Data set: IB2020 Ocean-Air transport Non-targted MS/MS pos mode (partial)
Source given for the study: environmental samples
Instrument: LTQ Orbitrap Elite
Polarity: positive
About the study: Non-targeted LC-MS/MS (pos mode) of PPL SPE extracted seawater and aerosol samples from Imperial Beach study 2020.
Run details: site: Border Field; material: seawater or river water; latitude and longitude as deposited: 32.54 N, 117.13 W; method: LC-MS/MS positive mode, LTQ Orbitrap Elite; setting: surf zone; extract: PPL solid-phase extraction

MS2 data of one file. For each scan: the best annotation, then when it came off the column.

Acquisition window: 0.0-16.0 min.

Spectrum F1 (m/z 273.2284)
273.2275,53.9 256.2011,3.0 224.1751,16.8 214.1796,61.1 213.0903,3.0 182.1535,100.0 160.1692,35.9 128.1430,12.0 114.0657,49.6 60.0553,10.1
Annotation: Ion C13H29N4O2+, likely [M+H]+ of C13H28N4O2; structure open. RT 296 s.
Peak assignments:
  273.2275: precursor
  224.1751: C12H22N3O+ (CH7NO lost)
  214.1796: C12H24NO2+ (CH5N3 lost)
  182.1535: C11H20NO+ (C2H9N3O lost)
  160.1692: C9H22NO+ (C4H7N3O lost)
  128.1430: C8H18N+ (C5H11N3O2 lost)
  114.0657: C4H8N3O+ (C9H21NO lost)

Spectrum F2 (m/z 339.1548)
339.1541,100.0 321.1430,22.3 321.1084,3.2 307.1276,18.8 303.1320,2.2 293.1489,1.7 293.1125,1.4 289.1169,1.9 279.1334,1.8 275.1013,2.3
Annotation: Composition C16H23N2O6+; not identified further. This ion alone may not settle the call. RT 160 s.
Peak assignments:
  339.1541: precursor
  321.1430: C16H21N2O5+ (H2O lost)
  307.1276: C15H19N2O5+ (CH4O lost)
  303.1320: C16H19N2O4+ (2 H2O lost)
  293.1489: C15H21N2O4+ (CH2O2 lost)
  293.1125: C14H17N2O5+ (C2H6O lost)
  289.1169: C15H17N2O4+ (CH6O2 lost)
  279.1334: C14H19N2O4+ (C2H4O2 lost)
  275.1013: C14H15N2O4+ (C2H8O2 lost)

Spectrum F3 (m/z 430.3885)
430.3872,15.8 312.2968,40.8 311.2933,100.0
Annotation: Composition C25H52NO4+; not identified further. RT 577 s.
Peak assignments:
  430.3872: precursor
  311.2933: C20H39O2+ (C5H13NO2 lost)

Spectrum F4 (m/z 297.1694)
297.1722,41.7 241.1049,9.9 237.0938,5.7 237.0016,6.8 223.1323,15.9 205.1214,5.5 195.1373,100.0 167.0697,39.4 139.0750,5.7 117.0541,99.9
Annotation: Ion formula probably C16H25O5+. RT 305 s.
Peak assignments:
  223.1323: C13H19O3+ (C3H6O2 lost)
  205.1214: C13H17O2+ (C3H8O3 lost)
  195.1373: C12H19O2+ (C4H6O3 lost)
  167.0697: C9H11O3+ (C7H14O2 lost)
  139.0750: C8H11O2+ (C8H14O3 lost)
  117.0541: C5H9O3+ (C11H16O2 lost)

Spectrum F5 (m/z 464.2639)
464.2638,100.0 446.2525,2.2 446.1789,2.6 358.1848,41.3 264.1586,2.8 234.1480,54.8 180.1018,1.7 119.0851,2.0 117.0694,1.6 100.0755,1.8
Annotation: Ion formula probably C25H38NO7+. RT 281 s.
Peak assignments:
  464.2638: precursor
  446.2525: C25H36NO6+ (H2O lost)
  358.1848: C17H28NO7+ (C8H10 lost)
  264.1586: C15H22NO3+
  234.1480: C14H20NO2+

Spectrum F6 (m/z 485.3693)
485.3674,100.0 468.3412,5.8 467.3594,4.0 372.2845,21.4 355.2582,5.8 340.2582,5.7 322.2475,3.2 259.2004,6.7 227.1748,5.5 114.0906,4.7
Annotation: Ion C25H49N4O5+, likely [M+H]+ of C25H48N4O5; structure open. RT 246 s.
Ranked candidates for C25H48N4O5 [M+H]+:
  COC(=O)CCCCCNC(=O)CCCCCNC(=O)CCCCCNC(=O)CCCCCN (in silico): 0.21
  none of these: 0.79
Peak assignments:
  485.3674: precursor
  468.3412: C25H46N3O5+ (NH3 lost)
  372.2845: C19H38N3O4+ (C6H11NO lost)
  355.2582: C19H35N2O4+ (C6H14N2O lost)
  340.2582: C18H34N3O3+ (C7H15NO2 lost)
  322.2475: C18H32N3O2+ (C7H17NO3 lost)
  259.2004: C13H27N2O3+
  227.1748: C12H23N2O2+
  114.0906: C6H12NO+

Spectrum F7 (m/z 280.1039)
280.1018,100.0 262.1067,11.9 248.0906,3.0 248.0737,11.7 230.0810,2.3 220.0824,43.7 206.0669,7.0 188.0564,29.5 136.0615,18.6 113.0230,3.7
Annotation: Ion C11H14N5O4+, likely [M+H]+ of C11H13N5O4; structure open. Class: Carboxylic acids and derivatives. RT 172 s.
Ranked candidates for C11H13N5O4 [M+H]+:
  COC(=O)CC(Nc1ncnc2nc[nH]c12)C(=O)OC (in silico): 0.17
  none of these: 0.83
Peak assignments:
  280.1018: precursor
  220.0824: C9H10N5O2+ (C2H4O2 lost)
  206.0669: C8H8N5O2+ (C3H6O2 lost)
  188.0564: C8H6N5O+ (C3H8O3 lost)
  136.0615: C5H6N5+ (C6H8O4 lost)
  113.0230: C5H5O3+ (C6H9N5O lost)

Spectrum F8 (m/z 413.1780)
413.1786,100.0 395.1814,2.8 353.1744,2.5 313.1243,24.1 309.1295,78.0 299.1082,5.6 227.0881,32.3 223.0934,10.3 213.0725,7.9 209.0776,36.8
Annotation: Ion C18H30NaO9+, likely [M+Na]+ of C18H30O9; structure open. RT 435 s.
Ranked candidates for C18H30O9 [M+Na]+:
  CCOC(=O)CC(C)OC(=O)CC(C)OC(=O)CC(C)OC(=O)CC(C)O (in silico): 0.19
  none of these: 0.81
Peak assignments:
  413.1786: precursor
  313.1243: C13H22NaO7+ (C5H8O2 lost)
  309.1295: C14H22NaO6+ (C4H8O3 lost)
  299.1082: C12H20NaO7+ (C6H10O2 lost)
  227.0881: C9H16NaO5+ (C9H14O4 lost)
  223.0934: C10H16NaO4+ (C8H14O5 lost)
  213.0725: C8H14NaO5+
  209.0776: C9H14NaO4+

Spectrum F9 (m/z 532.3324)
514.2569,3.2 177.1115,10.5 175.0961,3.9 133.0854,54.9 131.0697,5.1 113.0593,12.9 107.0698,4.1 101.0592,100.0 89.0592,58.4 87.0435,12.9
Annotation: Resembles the [M+NH4]+ spectrum of undecaethylene glycol (OCCOCCOCCOCCOCCOCCOCCOCCOCCOCCOCCO, m/z 520.3328); the precursor differs by +C. (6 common, 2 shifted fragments) Formula C23H46O12, [M+NH4]+. The scaffold is a hypothesis. RT 297 s.
Peak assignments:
  177.1115: C8H17O4+
  175.0961: C8H15O4+
  133.0854: C6H13O3+
  131.0697: C6H11O3+
  101.0592: C5H9O2+
  89.0592: C4H9O2+
  87.0435: C4H7O2+

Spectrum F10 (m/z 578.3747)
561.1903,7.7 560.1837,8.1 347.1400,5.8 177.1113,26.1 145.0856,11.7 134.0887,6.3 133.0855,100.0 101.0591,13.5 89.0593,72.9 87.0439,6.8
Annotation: Level 3: related to the [M+NH4]+ ion of undecaethylene glycol, OCCOCCOCCOCCOCCOCCOCCOCCOCCOCCOCCO, with +C3H6O (+58.0419 Da). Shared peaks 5, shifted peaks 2. That gives C25H52O13 ([M+NH4]+). The link is tentative. RT 218 s.
Peak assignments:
  177.1113: C8H17O4+
  145.0856: C7H13O3+
  133.0855: C6H13O3+
  89.0593: C4H9O2+
  87.0439: C4H7O2+

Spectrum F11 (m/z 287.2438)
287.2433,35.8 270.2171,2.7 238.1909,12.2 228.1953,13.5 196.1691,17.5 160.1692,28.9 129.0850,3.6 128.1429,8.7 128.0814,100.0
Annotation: Ion C14H31N4O2+, likely [M+H]+ of C14H30N4O2; structure open. RT 306 s.
Peak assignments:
  287.2433: precursor
  238.1909: C13H24N3O+ (CH7NO lost)
  228.1953: C13H26NO2+ (CH5N3 lost)
  196.1691: C12H22NO+ (C2H9N3O lost)
  160.1692: C9H22NO+ (C5H9N3O lost)
  128.1429: C8H18N+ (C6H13N3O2 lost)
  128.0814: C5H10N3O+ (C9H21NO lost)

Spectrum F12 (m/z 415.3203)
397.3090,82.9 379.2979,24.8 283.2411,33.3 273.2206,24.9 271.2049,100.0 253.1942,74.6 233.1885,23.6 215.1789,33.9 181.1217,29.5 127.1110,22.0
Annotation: Composition C27H43O3+; not identified further. RT 579 s.
Ranked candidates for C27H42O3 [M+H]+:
  Smilagenone, CC1CCC2(OC1)OC1CC3C4CCC5CC(=O)CCC5(C)C4CCC3(C)C1C2C: 0.22
  CC1CCC2(OC1)OC1C(=O)C3C4CCC5CCCCC5(C)C4CCC3(C)C1C2C: 0.04
  none of these: 0.74
Peak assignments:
  397.3090: C27H41O2+ (H2O lost)
  379.2979: C27H39O+ (2 H2O lost)
  283.2411: C21H31+ (C6H12O3 lost)
  273.2206: C19H29O+ (C8H14O2 lost)
  271.2049: C19H27O+ (C8H16O2 lost)
  253.1942: C19H25+ (C8H18O3 lost)
  233.1885: C16H25O+ (C11H18O2 lost)
  215.1789: C16H23+
  181.1217: C11H17O2+
  127.1110: C8H15O+

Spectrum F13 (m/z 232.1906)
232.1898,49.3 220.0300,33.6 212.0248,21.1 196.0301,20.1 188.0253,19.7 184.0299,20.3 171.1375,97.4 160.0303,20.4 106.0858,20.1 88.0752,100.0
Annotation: Ion C12H26NO3+, likely [M+H]+ of C12H25NO3; structure open. RT 316 s.
Ranked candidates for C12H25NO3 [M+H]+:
  N,N-bis(2-hydroxyethyl)octanamide, CCCCCCCC(=O)N(CCO)CCO: 0.26
  none of these: 0.74
Peak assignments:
  232.1898: precursor
  171.1375: C10H19O2+ (C2H7NO lost)
  106.0858: C4H12NO2+ (C8H14O lost)
  88.0752: C4H10NO+ (C8H16O2 lost)

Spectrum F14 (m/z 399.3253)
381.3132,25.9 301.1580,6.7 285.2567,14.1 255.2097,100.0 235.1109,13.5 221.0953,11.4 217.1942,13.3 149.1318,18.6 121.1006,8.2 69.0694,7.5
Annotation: Composition C27H43O2+; not identified further. Class: Prenol lipids. RT 681 s.
Peak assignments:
  381.3132: C27H41O+ (H2O lost)
  285.2567: C21H33+ (C6H10O2 lost)
  255.2097: C19H27+ (C8H16O2 lost)
  217.1942: C16H25+ (C11H18O2 lost)
  149.1318: C11H17+
  121.1006: C9H13+
  69.0694: C5H9+

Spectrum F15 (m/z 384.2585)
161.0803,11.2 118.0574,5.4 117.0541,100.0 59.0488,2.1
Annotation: Ion C17H38NO8+, likely [M+NH4]+ of C17H34O8; structure open. Class: Carboxylic acids and derivatives. RT 255 s.
Peak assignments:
  161.0803: C7H13O4+
  117.0541: C5H9O3+

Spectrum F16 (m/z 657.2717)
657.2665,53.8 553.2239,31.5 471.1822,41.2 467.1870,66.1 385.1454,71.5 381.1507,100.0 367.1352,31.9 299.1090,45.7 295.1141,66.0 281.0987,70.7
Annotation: Ion C29H46NaO15+, likely [M+Na]+ of C29H46O15; structure open. Class: Carboxylic acids and derivatives. RT 515 s.
Ranked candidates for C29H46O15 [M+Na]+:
  COC(=O)CC(C)OC(=O)CC(C)OC(=O)CC(C)OC(=O)CC(C)OC(=O)CC(C)OC(=O)CC(C)OC(=O)CC(C)O (in silico): 0.18
  none of these: 0.82
Peak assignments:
  657.2665: precursor
  471.1822: C20H32NaO11+ (C9H14O4 lost)
  467.1870: C21H32NaO10+ (C8H14O5 lost)
  385.1454: C16H26NaO9+
  381.1507: C17H26NaO8+
  367.1352: C16H24NaO8+
  299.1090: C12H20NaO7+
  295.1141: C13H20NaO6+
  281.0987: C12H18NaO6+

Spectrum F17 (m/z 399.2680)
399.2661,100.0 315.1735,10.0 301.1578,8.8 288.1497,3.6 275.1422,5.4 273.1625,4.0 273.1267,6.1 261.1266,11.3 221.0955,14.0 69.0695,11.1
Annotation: Precursor ion composition C29H35O+; no structure assigned. RT 676 s.
Peak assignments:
  399.2661: precursor
  315.1735: C23H23O+ (C6H12 lost)
  301.1578: C22H21O+ (C7H14 lost)
  288.1497: C21H20O+•
  275.1422: C20H19O+ (C9H16 lost)
  273.1625: C21H21+ (C8H14O lost)
  273.1267: C20H17O+ (C9H18 lost)
  261.1266: C19H17O+ (C10H18 lost)
  221.0955: C16H13O+ (C13H22 lost)
  69.0695: C5H9+

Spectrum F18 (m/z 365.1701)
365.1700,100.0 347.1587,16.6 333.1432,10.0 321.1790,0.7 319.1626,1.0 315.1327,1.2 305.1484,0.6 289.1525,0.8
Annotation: Ion C18H25N2O6+, likely [M+H]+ of C18H24N2O6; structure open. RT 191 s.
Peak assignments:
  365.1700: precursor
  347.1587: C18H23N2O5+ (H2O lost)
  333.1432: C17H21N2O5+ (CH4O lost)
  321.1790: C17H25N2O4+ (CO2 lost)
  315.1327: C17H19N2O4+ (CH6O2 lost)
  289.1525: C16H21N2O3+ (C2H4O3 lost)

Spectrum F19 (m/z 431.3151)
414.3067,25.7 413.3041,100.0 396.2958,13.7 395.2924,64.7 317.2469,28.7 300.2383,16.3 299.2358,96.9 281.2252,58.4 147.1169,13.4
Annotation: Tentative: Hecogenin (C27H42O4, [M+H]+), C12CC(=O)C3(C)C(CC4OC5(CCC(C)CO5)C(C)C43)C1CCC1CC(O)CCC12C, or a close isomer. (Lipids and lipid-like molecules > Prenol lipids). RT 441 s.
Peak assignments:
  413.3041: C27H41O3+ (H2O lost)
  395.2924: C27H39O2+ (2 H2O lost)
  317.2469: C21H33O2+ (C6H10O2 lost)
  299.2358: C21H31O+ (C6H12O3 lost)
  281.2252: C21H29+ (C6H14O4 lost)
  147.1169: C11H15+

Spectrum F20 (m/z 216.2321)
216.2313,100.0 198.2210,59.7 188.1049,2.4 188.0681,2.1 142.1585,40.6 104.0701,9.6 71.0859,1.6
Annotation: Ion C13H30NO+, likely [M+H]+ of C13H29NO; structure open. RT 297 s.
Peak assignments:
  216.2313: precursor
  198.2210: C13H28N+ (H2O lost)
  142.1585: C9H20N+ (C4H10O lost)

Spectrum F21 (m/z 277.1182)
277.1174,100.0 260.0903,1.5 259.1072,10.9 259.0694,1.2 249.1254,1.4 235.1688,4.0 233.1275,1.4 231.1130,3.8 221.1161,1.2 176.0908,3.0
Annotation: Composition C14H17N2O4+; not identified further. RT 92 s.
Peak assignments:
  277.1174: precursor
  260.0903: C14H14NO4+ (NH3 lost)
  259.1072: C14H15N2O3+ (H2O lost)
  233.1275: C13H17N2O2+ (CO2 lost)
  221.1161: C13H17O3+ (CN2O lost)

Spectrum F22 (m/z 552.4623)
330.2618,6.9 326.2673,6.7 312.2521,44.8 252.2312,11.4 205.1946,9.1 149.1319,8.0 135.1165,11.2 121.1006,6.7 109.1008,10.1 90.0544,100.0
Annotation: Ion C33H62NO5+, likely [M+H]+ of C33H61NO5; structure open. Class: Carboxylic acids and derivatives. RT 757 s.
Ranked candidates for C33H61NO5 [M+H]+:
  COC(=O)CNC(=O)CC(CCCCCCCCCC(C)C)OC(=O)CCC=CCCCCCCCC(C)C (in silico): 0.15
  none of these: 0.85
Peak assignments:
  330.2618: C18H36NO4+
  326.2673: C19H36NO3+
  312.2521: C18H34NO3+
  252.2312: C16H30NO+
  205.1946: C15H25+
  149.1319: C11H17+
  135.1165: C10H15+
  121.1006: C9H13+
  109.1008: C8H13+
  90.0544: C3H8NO2+

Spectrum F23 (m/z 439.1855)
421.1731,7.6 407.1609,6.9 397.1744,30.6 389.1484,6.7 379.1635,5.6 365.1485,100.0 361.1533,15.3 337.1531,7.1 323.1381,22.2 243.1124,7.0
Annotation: Ion C24H27N2O6+, likely [M+H]+ of C24H26N2O6; structure open. RT 443 s.
Peak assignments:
  421.1731: C24H25N2O5+ (H2O lost)
  397.1744: C22H25N2O5+ (C2H2O lost)
  389.1484: C23H21N2O4+ (CH6O2 lost)
  379.1635: C22H23N2O4+ (C2H4O2 lost)
  365.1485: C21H21N2O4+ (C3H6O2 lost)
  361.1533: C22H21N2O3+ (C2H6O3 lost)
  337.1531: C20H21N2O3+ (C4H6O3 lost)
  323.1381: C19H19N2O3+ (C5H8O3 lost)
  243.1124: C14H15N2O2+ (C10H12O4 lost)

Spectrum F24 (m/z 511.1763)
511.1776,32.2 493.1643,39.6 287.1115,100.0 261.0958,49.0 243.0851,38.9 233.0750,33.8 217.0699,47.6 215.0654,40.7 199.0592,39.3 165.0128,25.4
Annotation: Precursor ion composition C19H22F3N10O4+; no structure assigned. RT 76 s.
Peak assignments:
  511.1776: precursor
  493.1643: C19H20F3N10O3+ (H2O lost)

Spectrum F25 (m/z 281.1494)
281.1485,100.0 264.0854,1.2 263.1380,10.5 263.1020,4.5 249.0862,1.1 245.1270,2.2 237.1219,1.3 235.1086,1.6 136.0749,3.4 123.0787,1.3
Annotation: Composition C14H21N2O4+; not identified further. RT 98 s.
Peak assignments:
  281.1485: precursor
  263.1380: C14H19N2O3+ (H2O lost)
  245.1270: C14H17N2O2+ (2 H2O lost)
  237.1219: C12H17N2O3+ (C2H4O lost)
  136.0749: C8H10NO+ (C6H11NO3 lost)

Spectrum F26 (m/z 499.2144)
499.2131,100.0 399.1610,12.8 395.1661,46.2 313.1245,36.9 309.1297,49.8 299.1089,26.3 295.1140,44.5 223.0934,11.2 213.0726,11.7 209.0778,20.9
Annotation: Ion C22H36NaO11+, likely [M+Na]+ of C22H36O11; structure open. RT 482 s.
Peak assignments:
  499.2131: precursor
  399.1610: C17H28NaO9+ (C5H8O2 lost)
  395.1661: C18H28NaO8+ (C4H8O3 lost)
  313.1245: C13H22NaO7+ (C9H14O4 lost)
  309.1297: C14H22NaO6+ (C8H14O5 lost)
  299.1089: C12H20NaO7+
  295.1140: C13H20NaO6+
  223.0934: C10H16NaO4+
  213.0726: C8H14NaO5+
  209.0778: C9H14NaO4+

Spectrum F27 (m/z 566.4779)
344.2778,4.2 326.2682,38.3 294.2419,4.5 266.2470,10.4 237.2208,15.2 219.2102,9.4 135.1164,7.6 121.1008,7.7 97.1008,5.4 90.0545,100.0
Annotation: Composition C34H64NO5+; not identified further. Class: Carboxylic acids and derivatives. RT 791 s.
Peak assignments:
  344.2778: C19H38NO4+
  326.2682: C19H36NO3+
  294.2419: C18H32NO2+
  266.2470: C17H32NO+
  237.2208: C16H29O+
  219.2102: C16H27+
  135.1164: C10H15+
  121.1008: C9H13+
  97.1008: C7H13+
  90.0545: C3H8NO2+

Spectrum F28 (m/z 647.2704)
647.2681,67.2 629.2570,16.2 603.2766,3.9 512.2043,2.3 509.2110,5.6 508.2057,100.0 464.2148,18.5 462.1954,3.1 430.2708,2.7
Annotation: Ion C34H39N4O9+, likely [M+H]+ of C34H38N4O9; structure open. Class: Tetrapyrroles and derivatives. RT 361 s.
Peak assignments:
  647.2681: precursor
  629.2570: C34H37N4O8+ (H2O lost)
  508.2057: C27H30N3O7+ (C7H9NO2 lost)
  464.2148: C26H30N3O5+ (C8H9NO4 lost)

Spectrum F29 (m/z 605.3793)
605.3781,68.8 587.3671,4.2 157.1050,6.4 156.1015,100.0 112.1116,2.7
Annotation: Ion formula probably C33H53N2O8+. RT 401 s.
Peak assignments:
  605.3781: precursor
  587.3671: C33H51N2O7+ (H2O lost)
  156.1015: C8H14NO2+

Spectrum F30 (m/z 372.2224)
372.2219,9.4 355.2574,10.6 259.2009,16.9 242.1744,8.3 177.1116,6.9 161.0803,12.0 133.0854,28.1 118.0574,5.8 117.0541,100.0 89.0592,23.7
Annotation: Ion C15H34NO9+, likely [M+NH4]+ of C15H30O9; structure open. Class: Carboxylic acids and derivatives. RT 221 s.
Ranked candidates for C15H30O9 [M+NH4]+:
  COC(=O)COCCOCCOCCOCCOCCOCCO: 0.46
  O=C(O)CCOCCOCCOCCOCCOCCOCCO: 0.22
  none of these: 0.32
Peak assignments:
  372.2219: precursor
  242.1744: C13H24NO3+ (C2H10O6 lost)
  177.1116: C8H17O4+ (C7H17NO5 lost)
  161.0803: C7H13O4+
  133.0854: C6H13O3+
  117.0541: C5H9O3+
  89.0592: C4H9O2+

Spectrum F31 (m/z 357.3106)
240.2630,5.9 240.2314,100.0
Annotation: Composition C20H41N2O3+; not identified further. RT 469 s.
Ranked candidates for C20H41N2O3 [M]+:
  CCCCCCCCCCCC(=O)NCCC[N+](C)(C)CC(=O)OC: 0.11
  none of these: 0.89
Peak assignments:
  240.2314: C15H30NO+ (C5H11NO2 lost)

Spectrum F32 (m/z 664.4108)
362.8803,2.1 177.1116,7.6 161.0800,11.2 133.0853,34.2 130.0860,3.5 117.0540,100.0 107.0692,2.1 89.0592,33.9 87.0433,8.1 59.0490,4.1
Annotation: Ion C29H62NO15+, likely [M+NH4]+ of C29H58O15; structure open. RT 286 s.
Ranked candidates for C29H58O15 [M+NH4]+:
  CCOCCOCCOCCOCCOCCOCCOCCOCCOCCOCCOCCOCCOCC(=O)OC: 0.17
  CCOC(=O)CCOCCOCCOCCOCCOCCOCCOCCOCCOCCOCCOCCOCCO: 0.05
  none of these: 0.78
Peak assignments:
  177.1116: C8H17O4+
  161.0800: C7H13O4+
  133.0853: C6H13O3+
  117.0540: C5H9O3+
  89.0592: C4H9O2+
  87.0433: C4H7O2+
  59.0490: C3H7O+
